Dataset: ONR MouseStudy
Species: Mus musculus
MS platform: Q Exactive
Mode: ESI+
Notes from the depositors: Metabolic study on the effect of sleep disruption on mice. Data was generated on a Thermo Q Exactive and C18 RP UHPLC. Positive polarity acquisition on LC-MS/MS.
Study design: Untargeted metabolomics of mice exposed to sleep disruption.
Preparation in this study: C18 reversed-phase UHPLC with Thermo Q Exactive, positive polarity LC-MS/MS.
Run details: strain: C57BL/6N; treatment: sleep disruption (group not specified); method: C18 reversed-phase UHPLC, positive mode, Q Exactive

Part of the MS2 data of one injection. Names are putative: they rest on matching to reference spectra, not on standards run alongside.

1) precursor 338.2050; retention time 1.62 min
70.0655	19	C4H8N+
72.0811	17	C4H10N+
84.0809	23	C5H10N+
86.0965	20	C5H12N+
140.0684	23	C5H11NNaO2+
164.0705	30	C9H10NO2+
182.0812	37	C9H12NO3+
234.1238	35
239.1367	46	C10H20N2NaO3+ (loss of C5H9NO)
338.2050	100	precursor
-> Likely formula C15H29N3O4 ([M+Na]+, ion C15H29N3NaO4+).
Ranked candidates for C15H29N3O4 [M+Na]+: CC(C)C(N)C(=O)NC(C(=O)NC(C(=O)O)C(C)C)C(C)C (23%) | other (77%)

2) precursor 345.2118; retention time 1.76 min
72.0811	55	C4H10N+
84.0810	27	C5H10N+
86.0966	100	C5H12N+
141.1023	25	C7H13N2O+
183.1129	20	C9H15N2O2+
186.1238	74	C8H16N3O2+
200.1394	76	C9H18N3O2+
201.1237	32	C9H17N2O3+
214.1185	18	C9H16N3O3+
228.1345	17	C10H18N3O3+
-> Likely formula C15H28N4O5 ([M+H]+, ion C15H29N4O5+).

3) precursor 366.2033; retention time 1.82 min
84.0810	9	C5H10N+
86.0966	45	C5H12N+
120.0808	40	C8H10N+
147.0917	17	C9H11N2+
156.0770	8	C6H10N3O2+
182.0813	21	C9H12NO3+
233.1649	19	C14H21N2O+
281.1492	100	C14H21N2O4+ (loss of C4H7NO)
349.0015	9
350.1349	25
-> Likely formula C18H27N3O5 ([M+H]+, ion C18H28N3O5+). Likely class: Polypeptides.

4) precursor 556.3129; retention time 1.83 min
70.0655	88	C4H8N+
72.0811	31	C4H10N+
86.0966	35	C5H12N+
116.0707	19	C5H10NO2+
129.1022	19	C6H13N2O+
159.1130	27	C7H15N2O2+
200.1393	58	C9H18N3O2+
213.1232	35	C10H17N2O3+
228.1346	35	C10H18N3O3+
230.1136	100
-> Likely formula C24H41N7O8 ([M+H]+, ion C24H42N7O8+).
Ranked candidates for C24H41N7O8 [M+H]+: CCC(C)C(NC(=O)C(N)CC(N)=O)C(=O)NC(C(=O)N1CCCC1C(=O)NC(CC(N)=O)C(=O)O)C(C)C (in silico) (10%) | other (90%)

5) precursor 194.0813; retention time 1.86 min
58.0656	5	C3H8N+
76.0396	75	C2H6NO2+
91.0543	100	C7H7+ benzyl/tropylium
92.0577	7
111.0441	3
133.1012	2
135.0441	14	C8H7O2+ (loss of C2H5NO)
149.0961	4
177.0549	3
194.0812	3	precursor
-> [M+H]+ of C10H11NO3: Phenylacetylglycine, O=C(O)CNC(=O)Cc1ccccc1. Likely class: Carboxylic acids and derivatives.
Ranked candidates for C10H11NO3 [M+H]+: Phenylacetylglycine, O=C(O)CNC(=O)Cc1ccccc1 (92%) | other (8%)

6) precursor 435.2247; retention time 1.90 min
70.0655	77	C4H8N+
71.0688	3
136.0757	15	C8H10NO+
169.1335	3
193.0972	14	C10H13N2O2+
215.1393	100	C10H19N2O3+
216.1426	11
-> Likely formula C21H30N4O6 ([M+H]+, ion C21H31N4O6+). Likely class: Polypeptides.
Ranked candidates for C21H30N4O6 [M+H]+: CC(C)C(NC(=O)C1CCCN1C(=O)C(Cc1ccc(O)cc1)NC(=O)CN)C(=O)O (in silico) (21%) | other (79%)

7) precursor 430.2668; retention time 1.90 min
70.0655	35	C4H8N+
72.0811	64	C4H10N+
84.0446	16	C4H6NO+
86.0966	69	C5H12N+
143.1180	89	C7H15N2O+
171.1130	100	C8H15N2O2+
189.1234	19	C8H17N2O3+
197.1285	14	C10H17N2O2+
242.1501	68	C11H20N3O3+
313.2229	14	C15H29N4O3+
-> Likely formula C19H35N5O6 ([M+H]+, ion C19H36N5O6+). Likely class: Carboxylic acids and derivatives.

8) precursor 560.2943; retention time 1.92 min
70.0655	45	C4H8N+
84.0445	44	C4H6NO+
86.0966	100	C5H12N+
102.0550	16	C4H8NO2+
110.0714	15	C5H8N3+
148.0605	37	C5H10NO4+
159.0767	16	C6H11N2O3+
187.0715	26	C7H11N2O4+
199.1805	43	C11H23N2O+
227.1756	18	C12H23N2O2+
-> Likely formula C24H41N5O10 ([M+H]+, ion C24H42N5O10+).

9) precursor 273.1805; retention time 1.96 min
70.0655	3	C4H8N+
182.1541	3	C11H20NO+ (loss of C2H5NO3)
193.1217	4	C12H17O2+ (loss of CH8N2O2)
210.1489	5	C12H20NO2+ (loss of CH5NO2)
211.1298	4
219.1495	9	C13H19N2O+ (loss of 3 H2O)
237.1599	5	C13H21N2O2+ (loss of 2 H2O)
255.1129	5
255.1702	15	C13H23N2O3+ (loss of H2O)
273.1806	100	precursor
-> Likely formula C13H24N2O4 ([M+H]+, ion C13H25N2O4+).

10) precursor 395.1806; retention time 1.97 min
70.0655	26	C4H8N+
86.0966	33	C5H12N+
116.0707	41	C5H10NO2+
120.0808	34	C8H10N+
198.0912	42	C13H12NO+
234.1126	100	C13H16NO3+
263.1388	17	C14H19N2O3+
341.1499	65	C19H21N2O4+ (loss of 3 H2O)
359.1605	54	C19H23N2O5+ (loss of 2 H2O)
377.1713	25	C19H25N2O6+ (loss of H2O)
-> Likely formula C19H26N2O7 ([M+H]+, ion C19H27N2O7+). Likely class: Carboxylic acids and derivatives.

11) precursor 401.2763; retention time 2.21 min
70.0655	7	C4H8N+
72.0811	100	C4H10N+
86.0966	54	C5H12N+
118.0862	6	C5H12NO2+
157.1337	66	C8H17N2O+
185.1285	56	C9H17N2O2+
186.1322	5
217.1548	50	C10H21N2O3+
218.1585	5
284.1965	10	C14H26N3O3+
-> Likely formula C19H36N4O5 ([M+H]+, ion C19H37N4O5+).
Ranked candidates for C19H36N4O5 [M+H]+: CCC(C)C(NC(=O)C(C)N)C(=O)NC(C(=O)NC(C(=O)O)C(C)C)C(C)C (29%) | CC(C)CC(NC(=O)C(C)N)C(=O)NC(C(=O)NC(C(=O)O)C(C)C)C(C)C (in silico) (3%) | other (68%)

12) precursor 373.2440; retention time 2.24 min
86.0965	100	C5H12N+
132.1019	21	C6H14NO2+
143.1179	21	C7H15N2O+
157.1336	92	C8H17N2O+
158.1372	8
185.1285	29	C9H17N2O2+
189.1234	24	C8H17N2O3+
197.1286	10	C10H17N2O2+
215.1393	8	C10H19N2O3+
242.1499	8	C11H20N3O3+
-> Likely formula C17H32N4O5 ([M+H]+, ion C17H33N4O5+).

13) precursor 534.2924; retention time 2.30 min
70.0655	100	C4H8N+
72.0811	11	C4H10N+
86.0966	13	C5H12N+
136.0757	15	C8H10NO+
169.1336	89	C9H17N2O+
193.0973	15	C10H13N2O2+
197.1284	59	C10H17N2O2+
314.2068	52	C15H28N3O4+
315.2105	10
318.1445	9	C16H20N3O4+
-> Likely formula C26H39N5O7 ([M+H]+, ion C26H40N5O7+).
Ranked candidates for C26H39N5O7 [M+H]+: CC(C)C(NC(=O)C(NC(=O)C1CCCN1C(=O)C(Cc1ccc(O)cc1)NC(=O)CN)C(C)C)C(=O)O (in silico) (19%) | other (81%)

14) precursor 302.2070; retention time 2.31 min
72.0812	3	C4H10N+
84.0809	3	C5H10N+
86.0966	75	C5H12N+
87.0998	4
132.1020	14	C6H14NO2+
143.1180	100	C7H15N2O+
144.1219	8
171.1130	21
172.1166	2
180.1019	2
-> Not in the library, but it fragments like ValylIsoleucine (CCC(C)C(NC(=O)C(N)C(C)C)C(=O)O) offset by +71.0371 = +C3H5NO. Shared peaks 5, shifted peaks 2. So [M+H]+ of C14H27N3O4. The link is tentative.

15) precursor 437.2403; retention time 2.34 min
70.0656	7	C4H8N+
72.0811	6	C4H10N+
84.0809	4	C5H10N+
86.0966	100	C5H12N+
87.0998	5
120.0808	28	C8H10N+
177.1024	38	C10H13N2O+
205.0975	25	C11H13N2O2+
215.1393	11	C10H19N2O3+
233.1493	13	C10H21N2O4+
-> Likely formula C21H32N4O6 ([M+H]+, ion C21H33N4O6+). Likely class: Polypeptides.

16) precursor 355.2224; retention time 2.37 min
70.0655	25	C4H8N+
72.0811	23	C4H10N+
82.0653	71	C5H8N+
84.0810	100	C5H10N+
86.0966	28	C5H12N+
98.0603	13	C5H8NO+
130.0865	22	C6H12NO2+
291.2066	19	C17H27N2O2+ (loss of CH2O2 + H2O)
309.2169	30	C17H29N2O3+ (loss of CH2O2)
355.2224	68	precursor
-> Likely formula C18H30N2O5 ([M+H]+, ion C18H31N2O5+).

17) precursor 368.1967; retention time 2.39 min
70.0655	20	C4H8N+
72.0811	12	C4H10N+
84.0809	17	C5H10N+
86.0965	21	C5H12N+
120.0810	11	C8H10N+
182.0814	10	C9H12NO3+
208.0761	40	C14H10NO+
223.1233	73	C15H15N2+
224.1263	11
368.1972	100	precursor
-> The ion is best explained as C21H26N3O3+.

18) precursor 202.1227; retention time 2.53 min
84.0808	1	C5H10N+
95.0855	1	C7H11+
109.1012	2	C8H13+ (loss of C5H3NO)
119.0856	16	C9H11+ (loss of C4H5NO)
137.0960	2	C9H13O+ (loss of C4H3N)
159.1170	19	C12H15+ (loss of HNCO)
174.0915	26	C11H12NO+ (loss of C2H4)
175.0851	8
197.0123	2
202.1227	100	precursor
-> Ion formula C13H16NO+; adduct and structure open.

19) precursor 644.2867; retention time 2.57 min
70.0656	27	C4H8N+
72.0811	13	C4H10N+
84.0808	9	C5H10N+
86.0966	30	C5H12N+
120.0808	60	C8H10N+
136.0758	100	C8H10NO+
199.0720	10	C8H11N2O4+
217.0822	7	C8H13N2O5+
265.1550	14	C14H21N2O3+
362.1347	9	C17H20N3O6+
-> Likely formula C31H41N5O10 ([M+H]+, ion C31H42N5O10+). Likely class: Polypeptides.
Ranked candidates for C31H41N5O10 [M+H]+: CC(C)C(NC(=O)C(Cc1ccccc1)NC(=O)C(Cc1ccc(O)cc1)NC(=O)C(CO)NC(=O)C(N)CCC(=O)O)C(=O)O (in silico) (21%) | other (79%)

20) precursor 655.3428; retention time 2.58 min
70.0655	10	C4H8N+
86.0965	9	C5H12N+
358.1371	30
411.2002	18
457.2055	47
458.2072	10
510.2685	13
556.2743	46
557.2769	15
655.3426	100	precursor
-> Likely formula C31H48N6O8 ([M+Na]+, ion C31H48N6NaO8+). Likely class: Polypeptides.

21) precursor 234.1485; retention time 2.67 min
133.1011	8
151.1117	4	C10H15O+ (loss of C4H5NO)
188.1069	7	C12H14NO+ (loss of C2H6O)
201.1146	69	C13H15NO+•
202.1181	10
204.1380	4	C13H18NO+ (loss of CH2O)
216.1384	100	C14H18NO+ (loss of H2O)
217.1416	17
218.1176	6	C13H16NO2+ (loss of CH4)
234.1484	7	precursor
-> Ion formula C14H20NO2+; adduct and structure open. Likely class: Indoles and derivatives.

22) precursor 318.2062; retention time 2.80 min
84.0809	4
107.0493	4
133.0647	5	C9H9O+
254.1901	55	C18H24N+ (loss of CH2O2 + H2O)
255.1936	14
275.1102	9
281.1166	4
300.1952	100	C19H26NO2+ (loss of H2O)
301.1984	26
318.2062	45	precursor
-> Ion formula C19H28NO3+; adduct and structure open.

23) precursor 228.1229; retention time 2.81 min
67.0546	29	C5H7+
69.0702	13	C5H9+
81.0699	12	C6H9+
109.1011	49	C8H13+
114.0549	46	C5H8NO2+
121.1011	12
147.1167	20
173.1172	14	C9H17O3+ (loss of C2HNO)
182.1174	100	C10H16NO2+ (loss of CH2O2)
183.1213	13
-> Likely formula C11H17NO4 ([M+H]+, ion C11H18NO4+). Likely class: Carboxylic acids and derivatives.
Ranked candidates for C11H17NO4 [M+H]+: CCC(C)C(C(=O)O)N1C(=O)CC(C)C1=O (20%) | other (80%)

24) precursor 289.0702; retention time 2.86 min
107.0491	61	C7H7O+
149.0234	79	C8H5O3+
153.0182	100	C7H5O4+
167.0340	18	C8H7O4+
195.0290	12	C9H7O5+ from *C1Oc2cc(O)cc(O)c2C(=O)C1O
215.0702	67	C13H11O3+ (loss of C2H2O3)
216.0735	12
243.0650	61	C14H11O4+ (loss of CH2O2)
244.0688	13
271.0596	18	C15H11O5+ (loss of H2O)
-> Putatively Dihydrokaempferol (C15H12O6, [M+H]+): O=C1c2c(O)cc(O)cc2OC(c2ccc(O)cc2)C1O A positional isomer or stereoisomer could give the same spectrum.

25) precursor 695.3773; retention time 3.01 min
70.0654	100	C4H8N+
72.0811	18	C4H10N+
86.0965	12	C5H12N+
120.0808	23	C8H10N+
136.0757	21	C8H10NO+
207.1129	14	C11H15N2O2+
217.1339	88	C13H17N2O+
245.1283	84	C14H17N2O2+
344.1969	28	C19H26N3O3+
461.2763	28	C24H37N4O5+
-> Likely formula C36H50N6O8 ([M+H]+, ion C36H51N6O8+). Likely class: Polypeptides.
Ranked candidates for C36H50N6O8 [M+H]+: CC(NC(=O)C(N)Cc1ccc(O)cc1)C(=O)N1CCCC1C(=O)NC(Cc1ccccc1)C(=O)NC(C(=O)NC(C(=O)O)C(C)C)C(C)C (in silico) (23%) | other (77%)

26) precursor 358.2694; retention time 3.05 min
72.0811	38	C4H10N+
81.0700	8	C6H9+
86.0965	100	C5H12N+
95.0854	7	C7H11+
111.0804	7	C7H11O+
146.1175	44	C7H16NO2+
185.1648	71	C10H21N2O+
186.1683	8
213.1598	25	C11H21N2O2+
342.1698	7
-> Likely formula C18H35N3O4 ([M+H]+, ion C18H36N3O4+). Likely class: Polypeptides.

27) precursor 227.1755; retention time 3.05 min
86.0965	100	C5H12N+
107.0490	4	C7H7O+
114.0913	14	C6H12NO+
154.1591	14	C10H20N+ (loss of C2H3NO2)
163.1118	5	C11H15O+ (loss of CH8N2O)
182.1538	39	C11H20NO+ (loss of CH3NO)
183.1579	5
194.0420	5
199.1805	13	C11H23N2O+ (loss of CO)
227.1756	71	precursor
-> Ion formula C12H23N2O2+; adduct and structure open. Likely class: Carboxylic acids and derivatives.

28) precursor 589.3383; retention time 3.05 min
70.0655	36	C4H8N+
86.0965	67	C5H12N+
132.0806	23	C9H10N+
157.1337	38	C8H17N2O+
159.0918	100	C10H11N2+
185.1286	26	C9H17N2O2+
187.0866	23	C11H11N2O+
246.1237	41	C13H16N3O2+
274.1183	46	C14H16N3O3+
301.1534	21
-> Likely formula C29H44N6O7 ([M+H]+, ion C29H45N6O7+). Likely class: Polypeptides.

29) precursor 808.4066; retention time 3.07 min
70.0655	70	C4H8N+
72.0810	51	C4H10N+
84.0444	24	C4H6NO+
84.0810	25	C5H10N+
86.0965	100	C5H12N+
120.0807	81	C8H10N+
201.1232	67	C9H17N2O3+
229.1184	42
344.1448	59
443.2135	21
-> Likely formula C37H57N7O13 ([M+H]+, ion C37H58N7O13+). Likely class: Polypeptides.

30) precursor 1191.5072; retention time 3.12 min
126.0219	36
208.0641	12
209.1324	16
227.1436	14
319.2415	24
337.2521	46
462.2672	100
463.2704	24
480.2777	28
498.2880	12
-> No annotation.
